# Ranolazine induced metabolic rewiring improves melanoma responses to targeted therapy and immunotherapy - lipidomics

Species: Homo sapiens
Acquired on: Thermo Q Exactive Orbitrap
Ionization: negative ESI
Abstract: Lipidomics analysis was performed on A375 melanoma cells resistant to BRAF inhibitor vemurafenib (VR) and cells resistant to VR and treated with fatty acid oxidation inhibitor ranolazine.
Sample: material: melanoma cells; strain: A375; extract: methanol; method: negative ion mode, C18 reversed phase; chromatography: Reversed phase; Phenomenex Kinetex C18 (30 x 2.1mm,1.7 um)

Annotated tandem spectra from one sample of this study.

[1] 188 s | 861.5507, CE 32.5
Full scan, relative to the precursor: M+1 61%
92.1025 100
281.2484 93 = C18H33O2-
283.2648 84 = C18H35O2-
861.5513 69 = precursor
279.2330 67 = C18H31O2-
241.0121 55 = C6H10O8P-
152.9949 33 = C3H6O5P-
101.0231 28
78.9577 28
297.0338 21
142.8295 19
178.9368 19
96.9682 19
138.8290 18
103.0258 16
ID: Level 3: PI 36:2 | C45H83O13P | [M-H]-.

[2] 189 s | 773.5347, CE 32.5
281.2489 100 = C18H33O2-
92.1039 13
92.0980 12
152.9948 9 = C3H6O5P-
394.0139 7
159.9911 7
65.9094 5
ID: Fragments are those of a phosphatidylglycerol (or its isomer BMP). Mass fits PG 18:1_18:1, C42H79O10P, as [M-H]-.

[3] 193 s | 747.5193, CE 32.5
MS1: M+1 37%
255.2335 100 = C16H31O2-
281.2494 59
78.9575 35
92.1029 21
92.0971 16
168.0425 15 = C8H8O4-•
747.5195 13 = precursor
328.2393 10 = C22H32O2-•
304.2392 10
298.1274 9
84.9923 9 = C3HO3-
339.3676 8
382.8868 8
728.7121 8
238.9566 8
152.9950 8 = C3H6O5P-
244.8134 7
77.9140 7
74.9538 6
66.0900 6
ID: Head-group and chain ions give phosphatidylglycerol (or its isomer BMP): PG 16:0_18:1, C40H77O10P, [M-H]-.
